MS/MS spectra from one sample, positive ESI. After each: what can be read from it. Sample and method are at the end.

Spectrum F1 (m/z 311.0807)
main peaks [above 25% of base peak]: 108.044 [C6H6NO+]	156.011 [C6H6NO2S+ (C6H9N3O2 lost)]	156.076 [C6H10N3O2+ (C6H5NO2S lost)]
other peaks [below 25%]: 92.049 [C6H6N+]	127.050 [C5H7N2O2+ (C7H8N2O2S lost)]	141.053	154.060 [C6H8N3O2+ (C6H7NO2S lost)]	155.068	157.079	173.058	218.022 [C6H8N3O4S+ (C6H7N lost)]	230.080	245.103 [C12H13N4O2+ (H2O2S lost)]	311.080 [C12H15N4O4S+ (precursor)]
Assignment: Ion formula C12H15N4O4S+; adduct and structure open. Class: Benzene and substituted derivatives. (p = 1.00). Retention time: 4.5 min.

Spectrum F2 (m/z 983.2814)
main peaks [above 25% of base peak]: 759.211	760.216
other peaks [below 25%]: 177.054	207.066	208.069	351.108	369.117 [C17H21O9+]	370.127	535.148	537.157	553.156	741.204	761.214	983.280 [C45H52NaO23+ (precursor)]
Assignment: Ion C45H52NaO23+, likely [M+Na]+ of C45H52O23; structure open. Class: Cinnamic acids and derivatives. (p = 0.96). Retention time: 4.6 min.
Structure candidates for C45H52O23 [M+Na]+, most likely first: COc1cc(C=CC(=O)OC2OC(COC3OC(CO)C(O)C(O)C3OC(=O)C=Cc3cc(OC)c(O)c(OC)c3)C(O)C(O)C2OC(=O)C=Cc2cc(OC)c(O)c(OC)c2)cc(OC)c1O: 45% | not listed: 55%

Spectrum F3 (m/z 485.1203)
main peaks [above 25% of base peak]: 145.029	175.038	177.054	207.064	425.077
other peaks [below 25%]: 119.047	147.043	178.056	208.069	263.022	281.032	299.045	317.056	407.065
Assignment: Unknown. Retention time: 4.6 min.

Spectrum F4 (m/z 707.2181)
main peaks [above 25% of base peak]: 177.054 [C10H9O3+]	207.065 [C11H11O4+]
other peaks [below 25%]: 127.038	145.028 [C9H5O2+]	147.043	175.038 [C10H7O3+]	178.059	208.068	225.075	291.086	339.108	351.108	352.110	369.118 [C17H21O9+]
Assignment: Ion formula C33H39O17+; adduct and structure open. Class: Cinnamic acids and derivatives. (p = 0.96). Retention time: 4.6 min.
Structure candidates for C33H40O18 [M+H-H2O]+, most likely first: 2-Feruloyl-1-sinapoylgentiobiose, COc1cc(C=CC(=O)OC2C(OC(=O)C=Cc3cc(OC)c(O)c(OC)c3)OC(COC3OC(CO)C(O)C(O)C3O)C(O)C2O)ccc1O: 6% | Arillanin A, COc1cc(C=CC(=O)OC2C(O)C(CO)OC2(CO)OC2OC(COC(=O)C=Cc3cc(OC)c(O)c(OC)c3)C(O)C(O)C2O)ccc1O: 4% | COc1cc(C=CC(=O)OC2C(O)C(CO)OC(OC3(CO)OC(COC(=O)C=Cc4cc(OC)c(O)c(OC)c4)C(O)C3O)C2O)ccc1O: 3% | not listed: 87%

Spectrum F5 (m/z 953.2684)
main peaks [above 25% of base peak]: 207.065 [C11H11O4+]	729.202	730.205
other peaks [below 25%]: 177.056	208.070	351.107	369.121	535.147	553.151	731.209	732.204	759.214 [C36H39O18+ (C8H11NaO4 lost)]	760.218	953.271 [C44H50NaO22+ (precursor)]
Assignment: Ion C44H50NaO22+, likely [M+Na]+ of C44H50O22; structure open. Class: Cinnamic acids and derivatives. (p = 0.96). Retention time: 4.6 min.
Structure candidates for C44H50O22 [M+Na]+, most likely first: 2-Feruloyl-1,2'-disinapoylgentiobiose, COc1cc(C=CC(=O)OC2C(OC(=O)C=Cc3cc(OC)c(O)c(OC)c3)OC(COC3OC(CO)C(O)C(O)C3OC(=O)C=Cc3cc(OC)c(O)c(OC)c3)C(O)C2O)ccc1O: 21% | COc1cc(C=CC(=O)OC2C(OC(=O)C=Cc3cc(OC)c(O)c(OC)c3)OC(COC3OC(COC(=O)C=Cc4cc(OC)c(O)c(OC)c4)C(O)C(O)C3O)C(O)C2O)ccc1O (in silico): 5% | COc1cc(C=CC(=O)OC2C(OCC3OC(OC(=O)C=Cc4cc(OC)c(O)c(OC)c4)C(OC(=O)C=Cc4cc(OC)c(O)c(OC)c4)C(O)C3O)OC(CO)C(O)C2O)ccc1O (in silico): 4% | not listed: 70%

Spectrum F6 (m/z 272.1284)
main peaks [above 25% of base peak]: 115.054 [C9H7+ (C7H11NO3 lost)]	135.043 [C8H7O2+ (C8H11NO lost)]	143.048 [C10H7O+ (C6H11NO2 lost)]	171.043 [C11H7O2+ (C5H11NO lost)]	201.054 [C12H9O3+ (*C(=O)C=CC=Cc1ccc2c(c1)OCO2)]
other peaks [below 25%]: 106.083	136.048	137.082	144.052	159.044 [C10H7O2+ (C6H11NO lost)]	172.048	173.058	202.058	272.129 [C16H18NO3+ (precursor)]
Assignment: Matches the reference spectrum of Piperyline. Formula C16H17NO3, ion [M+H]+, structure O=C(C=CC=Cc1ccc2c(c1)OCO2)N1CCCC1. Compound class: Organoheterocyclic compounds > Benzodioxoles. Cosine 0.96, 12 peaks. Retention time: 5.7 min.

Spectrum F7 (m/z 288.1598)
main peaks [above 25% of base peak]: 135.044 [C8H7O2+ methylenedioxybenzyl or methoxybenzoyl]
other peaks [below 25%]: 86.094	136.047	138.091 [C8H12NO+ (*C=CC(=O)N1CCCCC1)]	139.095	152.107 [C9H14NO+ (*CC=CC(=O)N1CCCCC1)]	153.115	288.158 [C17H22NO3+ (precursor)]
Assignment: Neutral formula C17H21NO3 ([M+H]+); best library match Piperanine, SMILES O=C(C=CCCc1ccc2c(c1)OCO2)N1CCCCC1. (Benzodioxoles). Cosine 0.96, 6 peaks. Retention time: 6.1 min.

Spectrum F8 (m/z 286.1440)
main peaks [above 25% of base peak]: 135.043 [C8H7O2+ (C9H13NO lost)]	143.049 [C10H7O+ (C7H13NO2 lost)]	201.054 [C12H9O3+ (*C(=O)C=CC=Cc1ccc2c(c1)OCO2)]
other peaks [below 25%]: 112.076 [C6H10NO+ (*C(=O)N1CCCCC1)]	115.054 [C9H7+ (C8H13NO3 lost)]	117.071	136.047	144.050	151.099	159.043 [C10H7O2+ (C7H13NO lost)]	171.044 [C11H7O2+ (C6H13NO lost)]	173.060 [C11H9O2+ (*C=CC=Cc1ccc2c(c1)OCO2)]	202.058	286.144 [C17H20NO3+ (precursor)]
Assignment: Piperine, C17H19NO3, [M+H]+, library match (level 2). SMILES O=C(C=CC=Cc1ccc2c(c1)OCO2)N1CCCCC1. Class: Alkaloids and derivatives. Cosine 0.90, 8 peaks. Retention time: 6.1 min.

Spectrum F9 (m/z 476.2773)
main peaks [above 25% of base peak]: 335.258 [C21H35O3+ (C2H8NO4P lost)]
other peaks [below 25%]: 79.053	81.070 [C6H9+]	93.070 [C7H9+]	95.086 [C7H11+]	107.085 [C8H11+]	109.101 [C8H13+]	121.100 [C9H13+]	133.100	135.117	184.073	304.263 [C20H34NO+ (C3H9O6P lost)]	336.262	337.267
Assignment: Ion formula C23H43NO7P+; adduct and structure open. Class: Glycerophospholipids. (p = 1.00). Retention time: 6.4 min.

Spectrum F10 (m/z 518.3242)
main peaks [above 25% of base peak]: 184.073
other peaks [below 25%]: 86.096 [C5H12N+]	104.107 [C5H14NO+]	105.108	124.999 [C2H6O4P+]	166.062	185.076	186.078	258.111	335.258	500.315	501.318	518.325 [C26H49NO7P+ (precursor)]
Assignment: Level 3: LPC 18:3 | C26H48NO7P | [M+H]+. Retention time: 6.6 min.

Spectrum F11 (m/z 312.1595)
main peaks [above 25% of base peak]: 141.070 [C11H9+ (C8H13NO3 lost)]	169.065 [C12H9O+ (C7H13NO2 lost)]	227.069 [C14H11O3+ (C5H11N lost)]
other peaks [below 25%]: 103.054	112.075 [C6H10NO+]	131.049 [C9H7O+ (C10H15NO2 lost)]	138.090	142.073	161.060 [C10H9O2+ (C9H13NO lost)]	164.107	170.069	197.059 [C13H9O2+ (C6H13NO lost)]	199.075 [C13H11O2+ (C6H11NO lost)]	228.073
Assignment: Ion formula C19H22NO3+; adduct and structure open. Class: Benzodioxoles. (p = 1.00). Retention time: 6.7 min.

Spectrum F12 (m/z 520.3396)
main peaks [above 25% of base peak]: 104.107 [C5H14NO+]	184.073
other peaks [below 25%]: 86.096 [C5H12N+]	125.000 [C2H6O4P+]	185.077	258.110	337.273	502.331	520.339 [C26H51NO7P+ (precursor)]
Assignment: LPC 18:2, C26H50NO7P, [M+H]+; lysophosphatidylcholine by its class-specific fragments. Retention time: 6.9 min.

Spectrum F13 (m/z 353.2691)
main peaks [above 25% of base peak]: 81.070 [C6H9+]	93.071 [C7H9+]	105.069 [C8H9+]	107.085 [C8H11+]	109.101 [C8H13+]	121.100	131.085 [C10H11+]	133.101 [C10H13+]	135.115 [C10H15+]	149.131 [C11H17+]	159.115	161.132 [C12H17+ (C9H20O4 lost)]	173.131 [C13H17+ (C8H20O4 lost)]	261.221 [C18H29O+ (C3H8O3 lost)]
Assignment: Lipid MG 18:3 (C21H36O4, [M+H]+); chains and positions are not fixed. (p = 0.91). Retention time: 6.9 min.

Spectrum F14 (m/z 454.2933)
main peaks [above 25% of base peak]: 313.274 [C19H37O3+ (C2H8NO4P lost)]	314.278
other peaks [below 25%]: 83.083	86.096 [C5H12N+]	124.997	155.008	184.073	282.281	315.279
Assignment: Ion formula C21H45NO7P+; adduct and structure open. Class: Glycerophospholipids. (p = 1.00). Retention time: 7.0 min.

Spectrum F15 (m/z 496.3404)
main peaks [above 25% of base peak]: 184.073
other peaks [below 25%]: 86.096 [C5H12N+]	104.107 [C5H14NO+]	105.111	125.000 [C2H6O4P+]	166.063	185.077	186.077	258.111	313.275	478.329 [C24H49NO6P+ (H2O lost)]	479.329	496.339 [C24H51NO7P+ (precursor)]
Assignment: Level 3: LPC 16:0 | C24H50NO7P | [M+H]+. The spectrum gives chain length, not branching or attachment site. Retention time: 7.0 min.

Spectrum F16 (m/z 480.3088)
main peaks [above 25% of base peak]: 339.288 [C21H39O3+ (C2H8NO4P lost)]	340.292
other peaks [below 25%]: 81.070 [C6H9+]	86.098	95.085	111.117 [C8H15+]	124.998	135.117 [C10H15+]	149.133 [C11H17+]	165.163	184.075	237.113	313.269	341.294
Assignment: Ion formula C23H47NO7P+; adduct and structure open. Class: Glycerophospholipids. (p = 1.00). Retention time: 7.1 min.

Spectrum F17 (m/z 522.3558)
main peaks [above 25% of base peak]: 104.107 [C5H14NO+]	184.073
other peaks [below 25%]: 86.096 [C5H12N+]	109.100	124.999 [C2H6O4P+]	181.026	185.077	186.079	199.036	258.107	339.291	340.299	504.341	522.356 [C26H53NO7P+ (precursor)]
Assignment: Fragments are those of a lysophosphatidylcholine. Mass fits LPC 18:1, C26H52NO7P, as [M+H]+. Retention time: 7.2 min.

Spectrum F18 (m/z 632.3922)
main peaks [above 25% of base peak]: 491.373 [C30H51O5+ (C2H8NO4P lost)]	492.377
other peaks [below 25%]: 81.069	95.084	109.100 [C8H13+]	123.116 [C9H15+]	155.106 [C9H15O2+]	156.108	173.117 [C9H17O3+]	180.137 [C11H18NO+]	184.072	229.144	263.235	493.379
Assignment: Ion formula C32H59NO9P+; adduct and structure open. Class: Glycerophospholipids. (p = 0.97). Retention time: 7.7 min.

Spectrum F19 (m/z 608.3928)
main peaks [above 25% of base peak]: 467.373 [C28H51O5+ (C2H8NO4P lost)]	468.376
other peaks [below 25%]: 95.086 [C7H11+]	109.101 [C8H13+]	155.106 [C9H15O2+]	173.116	180.138	198.149	229.143 [C12H21O4+]	239.236 [C16H31O+]	313.276	352.153	469.380	590.378
Assignment: Ion formula C30H59NO9P+; adduct and structure open. Class: Glycerophospholipids. (p = 1.00). Retention time: 8.0 min.

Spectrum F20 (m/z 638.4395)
main peaks [above 25% of base peak]: 497.420 [C30H57O5+ (C2H8NO4P lost)]	498.423
other peaks [below 25%]: 83.085	95.085	109.100	149.133 [C11H17+]	167.143 [C11H19O+]	228.196 [C13H26NO2+]	239.236 [C16H31O+]	241.179 [C14H25O3+]	259.189 [C14H27O4+]	313.274 [C19H37O3+]	494.392	499.428
Assignment: Ion formula C32H65NO9P+; adduct and structure open. Class: Glycerophospholipids. (p = 1.00). Retention time: 8.1 min.

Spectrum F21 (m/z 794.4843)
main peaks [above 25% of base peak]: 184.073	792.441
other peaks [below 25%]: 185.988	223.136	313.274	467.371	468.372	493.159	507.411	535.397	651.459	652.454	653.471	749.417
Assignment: Unknown. Retention time: 8.4 min.

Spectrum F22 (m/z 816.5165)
main peaks [above 25% of base peak]: 184.073	633.449	634.452	757.441 [C41H67NaO9P+ (C3H9N lost)]	816.515 [C44H76NNaO9P+ (precursor)]
other peaks [below 25%]: 86.097 [C5H12N+]	146.981 [C2H5NaO4P+]	185.076	593.455	635.458	758.445	759.449	813.551	814.547
Assignment: Ion C44H76NNaO9P+, likely [M+Na]+ of C44H76NO9P; structure open. Class: Glycerophospholipids. (p = 0.93). Retention time: 8.6 min.

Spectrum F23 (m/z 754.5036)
main peaks [above 25% of base peak]: 595.473 [C39H63O4+ (C2H10NO5P lost)]	596.475
other peaks [below 25%]: 121.101 [C9H13+]	135.117 [C10H15+]	184.073	261.220 [C18H29O+]	275.200	304.263 [C20H34NO+]	317.247 [C21H33O2+]	318.248	335.258 [C21H35O3+]	597.478	610.452	611.457
Assignment: Ion formula C41H73NO9P+; adduct and structure open. Class: Glycerophospholipids. (p = 0.92). Retention time: 8.8 min.

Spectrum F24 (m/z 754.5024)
main peaks [above 25% of base peak]: 595.472 [C39H63O4+ (C2H10NO5P lost)]	596.475
other peaks [below 25%]: 93.070	107.085 [C8H11+]	121.100 [C9H13+]	135.117 [C10H15+]	184.074	261.221 [C18H29O+]	304.266	317.247 [C21H33O2+]	335.258 [C21H35O3+]	597.480	610.457 [C35H65NO5P+ (C6H8O4 lost)]	611.458
Assignment: Ion formula C41H73NO9P+; adduct and structure open. Class: Glycerophospholipids. (p = 0.92). Retention time: 8.8 min.

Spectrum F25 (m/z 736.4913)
main peaks [above 25% of base peak]: 184.073	595.473 [C39H63O4+ (C2H8NO4P lost)]	596.474
other peaks [below 25%]: 121.099	133.102	135.119	261.220 [C18H29O+]	304.263 [C20H34NO+]	317.249	335.259	555.403	556.456	597.472	679.394
Assignment: Ion formula C41H71NO8P+; adduct and structure open. Class: Glycerophospholipids. (p = 1.00). Retention time: 8.8 min.

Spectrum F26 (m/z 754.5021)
main peaks [above 25% of base peak]: 595.472 [C39H63O4+ (C2H10NO5P lost)]	596.476
other peaks [below 25%]: 121.101	133.101 [C10H13+]	147.116	159.116	184.073	259.205 [C18H27O+]	277.216	315.231 [C21H31O2+]	337.274	597.479	611.466 [C39H63O5+ (C2H10NO4P lost)]	612.472
Assignment: Ion formula C41H73NO9P+; adduct and structure open. Class: Glycerophospholipids. (p = 0.92). Retention time: 8.9 min.

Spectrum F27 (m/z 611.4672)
main peaks [above 25% of base peak]: 133.100 [C10H13+]	147.116 [C11H15+]	159.116 [C12H15+]	259.206 [C18H27O+]	261.218	333.242 [C21H33O3+]	335.257 [C21H35O3+]	611.466 [C39H63O5+ (precursor)]
other peaks [below 25%]: 121.100 [C9H13+]	135.116 [C10H15+]	145.101 [C11H13+]	173.131	336.261	593.458
Assignment: Ion formula C39H63O5+; adduct and structure open. (p = 0.99). Retention time: 9.2 min.

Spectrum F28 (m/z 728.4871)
main peaks [above 25% of base peak]: 219.174 [C15H23O+]	587.466 [C37H63O5+ (C2H8NO4P lost)]	588.470
other peaks [below 25%]: 133.101	220.178	257.191	275.200 [C18H27O2+]	276.203	313.273 [C19H37O3+]	318.242 [C20H32NO2+]	349.238	571.471 [C37H63O4+ (C2H8NO5P lost)]	589.476	728.485 [C39H71NO9P+ (precursor)]
Assignment: Ion formula C39H71NO9P+; adduct and structure open. Class: Glycerophospholipids. (p = 0.97). Retention time: 9.3 min.

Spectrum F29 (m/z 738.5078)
main peaks [above 25% of base peak]: 597.487 [C39H65O4+ (C2H8NO4P lost)]	598.491
other peaks [below 25%]: 119.087	131.086 [C10H11+]	133.102 [C10H13+]	147.115	159.117 [C12H15+]	184.071	259.206 [C18H27O+]	265.253 [C18H33O+]	315.232 [C21H31O2+]	533.457 [C34H61O4+]	599.497	735.523
Assignment: Ion formula C41H73NO8P+; adduct and structure open. Class: Glycerophospholipids. (p = 0.96). Retention time: 9.3 min.

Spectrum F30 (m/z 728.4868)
main peaks [above 25% of base peak]: 275.200 [C18H27O2+]	587.467 [C37H63O5+ (C2H8NO4P lost)]	588.470
other peaks [below 25%]: 149.096 [C10H13O+]	184.073	209.153 [C13H21O2+]	257.189 [C18H25O+]	276.204	313.274 [C19H37O3+]	318.241 [C20H32NO2+]	349.237 [C21H33O4+]	585.487 [C38H65O4+ (CH6NO5P lost)]	586.493	589.471
Assignment: Ion formula C39H71NO9P+; adduct and structure open. Class: Glycerophospholipids. (p = 0.97). Retention time: 9.4 min.

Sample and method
Source given for the study: food metagenome
Acquired on: maXis
Study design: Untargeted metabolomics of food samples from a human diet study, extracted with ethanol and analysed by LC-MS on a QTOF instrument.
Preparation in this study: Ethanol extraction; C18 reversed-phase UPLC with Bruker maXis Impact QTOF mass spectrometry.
Method: C18 RP-UPLC, Bruker maXis Impact QTOF
Extract: ethanol
Material: food
Study: ONR - Human Diet - QTOF
